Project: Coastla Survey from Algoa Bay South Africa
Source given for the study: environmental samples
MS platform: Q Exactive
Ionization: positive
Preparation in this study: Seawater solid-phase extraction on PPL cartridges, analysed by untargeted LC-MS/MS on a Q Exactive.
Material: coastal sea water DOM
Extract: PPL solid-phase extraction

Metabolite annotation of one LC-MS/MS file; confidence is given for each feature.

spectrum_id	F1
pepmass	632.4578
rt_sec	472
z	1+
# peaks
87.044 0.04 <C4H7O2+>
89.060 0.16 <C4H9O2+>
101.097 0.06 <C6H13O+>
103.076 0.05 <C5H11O2+>
115.076 0.10 <C6H11O2+>
117.091 1.00 <C6H13O2+>
133.086 0.14 <C6H13O3+>
175.133 0.42 <C9H19O3+>
178.062 0.04
186.928 0.04
233.176 0.14 <C12H25O4+>
291.217 0.04 <C15H31O5+>
411.696 0.05
//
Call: Likely formula C30H62O12 ([M+NH4]+, ion C30H66NO12+). Confidence 0.97.
Candidates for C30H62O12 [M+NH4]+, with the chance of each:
  9% CC(CO)OCC(C)OCC(C)OCC(C)OCC(C)OCC(C)OCC(C)OCC(C)OCCOCCOCCO (in silico)
  3% COCCOCC(O)COC(C)COC(C)COC(C)COC(C)COC(C)COC(C)COC(C)COC(C)CO
  88% other

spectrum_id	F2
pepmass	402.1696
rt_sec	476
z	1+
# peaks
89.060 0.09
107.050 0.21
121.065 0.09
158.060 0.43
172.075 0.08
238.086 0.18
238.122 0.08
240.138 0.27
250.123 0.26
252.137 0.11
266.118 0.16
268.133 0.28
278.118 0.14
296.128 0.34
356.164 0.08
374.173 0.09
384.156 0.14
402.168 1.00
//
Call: No annotation.

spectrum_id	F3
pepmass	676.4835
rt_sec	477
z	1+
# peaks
89.060 0.22 <C4H9O2+>
97.065 0.05 <C6H9O+>
99.081 0.07 <C6H11O+>
115.076 0.11 <C6H11O2+>
117.091 1.00 <C6H13O2+>
133.086 0.11 <C6H13O3+>
175.133 0.37 <C9H19O3+>
195.123 0.07 <C8H19O5+>
233.175 0.17 <C12H25O4+>
414.274 0.04
//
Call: Likely formula C32H66O13 ([M+NH4]+, ion C32H70NO13+). Likely class: Organooxygen compounds. Confidence 0.98.
Candidates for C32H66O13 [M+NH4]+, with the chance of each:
  10% CC(CO)OCC(C)OCC(C)OCC(C)OCC(C)OCC(C)OCC(C)OCC(C)OCCOCCOCCOCCO (in silico)
  90% other

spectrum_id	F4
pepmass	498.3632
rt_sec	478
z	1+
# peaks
97.065 0.18 <C6H9O+>
115.076 1.00 <C6H11O2+>
117.091 0.79 <C6H13O2+>
173.118 0.06 <C9H17O3+>
175.133 0.35 <C9H19O3+>
231.158 0.05
233.175 0.10 <C12H25O4+>
//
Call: Likely formula C24H48O9 ([M+NH4]+, ion C24H52NO9+). Confidence 0.92.

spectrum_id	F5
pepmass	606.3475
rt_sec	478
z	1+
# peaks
87.045 0.30 <C4H7O2+>
89.060 0.12 <C4H9O2+>
103.039 1.00 <C4H7O3+>
103.076 0.08 <C5H11O2+>
121.065 0.10 <C8H9O+>
131.070 0.10 <C6H11O3+>
133.086 0.08 <C6H13O3+>
147.044 0.70 <C9H7O2+>
147.065 0.09 <C6H11O4+>
165.055 0.08 <C9H9O3+>
175.097 0.07 <C8H15O4+>
231.138 0.63 <C15H19O2+>
275.164 0.40 <C17H23O3+>
293.174 0.07
319.190 0.18
363.216 0.18
525.306 0.11 <C28H45O9+ (loss of CH7NO3)>
571.311 0.25 <C29H47O11+ (loss of H2O + NH3)>
//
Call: Likely formula C29H48O12 ([M+NH4]+, ion C29H52NO12+). Confidence 0.95.

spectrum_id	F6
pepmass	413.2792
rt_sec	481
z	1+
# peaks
85.077 0.05 <C4H9N2+>
111.056 0.07 <C5H7N2O+>
139.050 0.09 <C6H7N2O2+>
152.071 0.16 <C8H10NO2+>
163.112 0.29 <C11H15O+>
177.102 0.06 <C10H13N2O+>
178.086 0.51 <C10H12NO2+>
195.113 0.89 <C10H15N2O2+>
219.174 0.57 <C15H23O+>
301.154 0.27 <C17H21N2O3+>
357.217 1.00 <C21H29N2O3+ (loss of C4H8)>
413.279 0.47 <precursor>
//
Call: Likely formula C25H36N2O3 ([M+H]+, ion C25H37N2O3+). Confidence 0.96.

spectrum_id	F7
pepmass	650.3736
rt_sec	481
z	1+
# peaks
87.045 0.28 <C4H7O2+>
89.060 0.12 <C4H9O2+>
103.039 1.00 <C4H7O3+>
103.076 0.08 <C5H11O2+>
121.065 0.10 <C8H9O+>
129.091 0.06 <C7H13O2+>
131.070 0.09 <C6H11O3+>
133.086 0.10 <C6H13O3+>
147.044 0.70 <C9H7O2+>
147.065 0.09 <C6H11O4+>
165.055 0.07 <C9H9O3+>
231.138 0.59 <C15H19O2+>
275.164 0.36 <C17H23O3+>
293.174 0.07
319.190 0.18 <C19H27O4+>
363.216 0.16
615.337 0.20 <C31H51O12+ (loss of H2O + NH3)>
650.374 0.07 <precursor>
//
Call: Likely formula C31H52O13 ([M+NH4]+, ion C31H56NO13+). Confidence 0.99.

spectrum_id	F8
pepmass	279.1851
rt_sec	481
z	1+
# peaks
208.099 0.14 <C14H12N2+•>
221.107 0.24 <C15H13N2+ (loss of C4H10)>
236.131 1.00 <C16H16N2+•>
237.138 1.00 <C16H17N2+ (loss of C3H6)>
279.185 0.41 <precursor>
//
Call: Likely formula C19H22N2 ([M+H]+, ion C19H23N2+). Confidence 0.91.
Candidates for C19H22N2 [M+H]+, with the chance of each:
  10% CCN(c1ccc(-c2cc3ccccc3[nH]2)cc1)C(C)C (in silico)
  90% other

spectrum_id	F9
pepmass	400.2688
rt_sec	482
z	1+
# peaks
89.060 0.06
95.086 0.30 <C7H11+>
113.096 1.00 <C7H13O+>
121.065 0.05 <C8H9O+>
215.143 0.05 <C15H19O+>
259.169 0.05
277.181 0.07
365.233 0.12 <C21H33O5+ (loss of H2O + NH3)>
//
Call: Likely formula C21H34O6 ([M+NH4]+, ion C21H38NO6+). Confidence 0.99.

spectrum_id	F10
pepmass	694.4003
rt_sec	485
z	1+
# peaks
87.045 0.25 <C4H7O2+>
89.060 0.17 <C4H9O2+>
103.039 1.00 <C4H7O3+>
103.076 0.07 <C5H11O2+>
121.065 0.09 <C8H9O+>
129.091 0.05 <C7H13O2+>
131.070 0.08 <C6H11O3+>
133.086 0.11 <C6H13O3+>
147.044 0.66 <C9H7O2+>
147.065 0.09 <C6H11O4+>
165.055 0.06 <C9H9O3+>
191.070 0.05 <C11H11O3+>
231.138 0.54 <C15H19O2+>
275.164 0.31 <C17H23O3+>
293.175 0.07 <C17H25O4+>
319.190 0.15 <C19H27O4+>
363.216 0.15 <C21H31O5+>
659.364 0.13 <C33H55O13+ (loss of H2O + NH3)>
//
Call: Likely formula C33H56O14 ([M+NH4]+, ion C33H60NO14+). Confidence 0.96.

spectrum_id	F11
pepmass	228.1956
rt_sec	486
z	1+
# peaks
81.070 0.41 <C6H9+>
83.086 0.34 <C6H11+>
93.070 0.13 <C7H9+>
95.086 1.00 <C7H11+>
97.065 0.08 <C6H9O+>
97.102 0.26 <C7H13+>
109.101 0.61 <C8H13+>
111.081 0.10 <C7H11O+>
119.086 0.19 <C9H11+>
123.117 0.08 <C9H15+>
133.101 0.22 <C10H13+ (loss of C3H13NO2)>
137.096 0.08
147.117 0.12 <C11H15+ (loss of C2H11NO2)>
149.132 0.08 <C11H17+ (loss of C2H9NO2)>
151.148 0.11 <C11H19+ (loss of C2H7NO2)>
175.148 0.64 <C13H19+ (loss of 2 H2O + NH3)>
193.159 0.25 <C13H21O+ (loss of H2O + NH3)>
228.196 0.11 <precursor>
//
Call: The ion is C13H26NO2+. Likely class: Fatty Acyls. Confidence 1.00.

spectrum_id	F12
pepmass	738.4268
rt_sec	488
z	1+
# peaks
87.045 0.22 <C4H7O2+>
89.060 0.19 <C4H9O2+>
103.039 1.00 <C4H7O3+>
103.076 0.06 <C5H11O2+>
121.065 0.10 <C8H9O+>
129.091 0.05 <C7H13O2+>
131.070 0.07 <C6H11O3+>
133.086 0.12 <C6H13O3+>
147.044 0.61 <C9H7O2+>
147.063 0.08
165.055 0.06 <C9H9O3+>
191.070 0.05 <C11H11O3+>
231.138 0.49 <C15H19O2+>
275.164 0.30 <C17H23O3+>
293.175 0.08 <C17H25O4+>
319.190 0.13 <C19H27O4+>
363.216 0.16 <C21H31O5+>
703.388 0.11
//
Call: Likely formula C35H60O15 ([M+NH4]+, ion C35H64NO15+). Confidence 0.93.

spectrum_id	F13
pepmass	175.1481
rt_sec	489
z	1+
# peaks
79.055 0.06 <C6H7+ (loss of C7H12)>
81.070 0.14 <C6H9+ (loss of C7H10)>
91.055 0.21 <C7H7+ (loss of C6H12)>
92.950 0.04
93.070 0.16 <C7H9+ (loss of C6H10)>
95.049 0.10
95.086 0.12 <C7H11+ (loss of C6H8)>
105.070 0.27 <C8H9+ (loss of C5H10)>
107.086 0.07 <C8H11+ (loss of C5H8)>
119.086 0.41 <C9H11+ (loss of C4H8)>
129.070 0.04
131.086 0.06 <C10H11+ (loss of C3H8)>
133.101 0.47 <C10H13+ (loss of C3H6)>
147.080 0.09
147.117 0.25 <C11H15+ (loss of C2H4)>
151.937 0.06
157.101 0.05
175.148 1.00 <precursor>
//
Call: The ion is C13H19+. May be an in-source fragment. Confidence 1.00.

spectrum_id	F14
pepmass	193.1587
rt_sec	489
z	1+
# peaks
79.055 0.13 <C6H7+>
81.070 0.34 <C6H9+>
91.055 0.18 <C7H7+>
93.070 0.23 <C7H9+>
95.086 0.58 <C7H11+ (loss of C6H10O)>
97.065 0.09 <C6H9O+ (loss of C7H12)>
105.070 0.29 <C8H9+ (loss of C5H12O)>
107.086 0.24 <C8H11+ (loss of C5H10O)>
109.065 0.09 <C7H9O+ (loss of C6H12)>
109.102 0.32 <C8H13+ (loss of C5H8O)>
119.086 0.47 <C9H11+ (loss of C4H10O)>
121.101 0.12 <C9H13+ (loss of C4H8O)>
133.101 0.47 <C10H13+ (loss of C3H8O)>
135.117 0.16 <C10H15+ (loss of C3H6O)>
147.117 0.30 <C11H15+ (loss of C2H6O)>
149.132 0.21 <C11H17+ (loss of C2H4O)>
175.148 1.00 <C13H19+ (loss of H2O)>
193.158 0.88 <precursor>
//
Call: The ion is C13H21O+. May be an in-source fragment. Confidence 1.00.

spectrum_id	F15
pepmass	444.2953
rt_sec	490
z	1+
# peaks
87.045 0.04 <C4H7O2+>
89.060 0.14 <C4H9O2+>
95.086 0.29 <C7H11+>
103.039 0.06 <C4H7O3+>
113.096 1.00 <C7H13O+>
121.065 0.06 <C8H9O+>
133.086 0.13 <C6H13O3+>
165.090 0.05
179.107 0.04 <C11H15O2+>
215.143 0.06 <C15H19O+>
277.180 0.10
321.204 0.04
363.217 0.05 <C21H31O5+ (loss of C2H11NO2)>
409.259 0.06 <C23H37O6+ (loss of H2O + NH3)>
427.269 0.06 <C23H39O7+ (loss of NH3)>
//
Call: Likely formula C23H38O7 ([M+NH4]+, ion C23H42NO7+). Confidence 0.96.

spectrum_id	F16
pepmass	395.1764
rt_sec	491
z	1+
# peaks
250.102 0.52 <C17H13FN+>
292.113 0.16 <C22H14N+>
310.124 0.55
334.162 0.07 <C22H21FNO+ (loss of CH3NO2)>
336.103 0.08
352.171 1.00 <C22H23FNO2+ (loss of HNCO)>
378.150 0.44 <C23H21FNO3+ (loss of NH3)>
395.179 0.21 <precursor>
//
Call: Likely formula C23H23FN2O3 ([M+H]+, ion C23H24FN2O3+). Likely class: Pyrroles. Confidence 0.98.

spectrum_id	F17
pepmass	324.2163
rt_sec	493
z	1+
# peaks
91.055 0.07 <C7H7+>
93.070 1.00 <C7H9+>
95.086 0.04 <C7H11+>
105.070 0.10 <C8H9+>
107.086 0.08 <C8H11+>
109.101 0.07 <C8H13+>
119.086 0.16 <C9H11+>
121.101 0.43 <C9H13+>
123.081 0.05 <C8H11O+>
133.101 0.95 <C10H13+>
149.096 0.05 <C10H13O+>
151.112 0.99 <C10H15O+>
161.132 0.53 <C12H17+>
163.148 0.06 <C12H19+>
179.143 0.22 <C12H19O+>
189.127 0.09 <C13H17O+>
278.211 0.12 <C17H28NO2+ (loss of CH2O2)>
324.219 0.08 <precursor>
//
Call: The ion is C18H30NO4+. Confidence 0.99.

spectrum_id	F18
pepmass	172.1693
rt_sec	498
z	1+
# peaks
116.107 0.22 <C6H14NO+ (loss of C4H8)>
130.159 0.21 <C8H20N+ (loss of C2H2O)>
172.169 1.00 <precursor>
//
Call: Likely formula C10H21NO ([M+H]+, ion C10H22NO+). Confidence 0.98.
Candidates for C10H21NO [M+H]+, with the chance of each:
  17% N,N-Dibutylacetamide, CCCCN(CCCC)C(C)=O
  83% other

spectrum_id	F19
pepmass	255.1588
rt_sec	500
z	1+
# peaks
95.086 0.07 <C7H11+>
109.101 0.19 <C8H13+>
111.081 0.04 <C7H11O+>
125.096 0.05 <C8H13O+>
135.080 0.05 <C9H11O+>
137.096 0.07 <C9H13O+>
139.075 0.14 <C8H11O2+>
149.132 0.13 <C11H17+>
151.148 0.13 <C11H19+>
167.143 0.10 <C11H19O+ (loss of C3H4O3)>
191.143 0.04 <C13H19O+ (loss of CH2O2 + H2O)>
193.158 0.04 <C13H21O+ (loss of CH2O3)>
195.138 1.00 <C12H19O2+ (loss of C2H4O2)>
255.159 0.07 <precursor>
//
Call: The ion is C14H23O4+. Confidence 0.99.

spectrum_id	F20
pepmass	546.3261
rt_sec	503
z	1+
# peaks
87.045 0.33 <C4H7O2+>
89.060 0.08 <C4H9O2+>
95.086 0.31 <C7H11+>
103.039 0.59 <C4H7O3+>
113.096 1.00 <C7H13O+>
131.070 0.17 <C6H11O3+>
133.086 0.05 <C6H13O3+>
147.065 0.07 <C6H11O4+>
175.097 0.10 <C8H15O4+>
215.144 0.04 <C15H19O+>
277.179 0.12
//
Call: Likely formula C27H44O10 ([M+NH4]+, ion C27H48NO10+). Confidence 0.94.
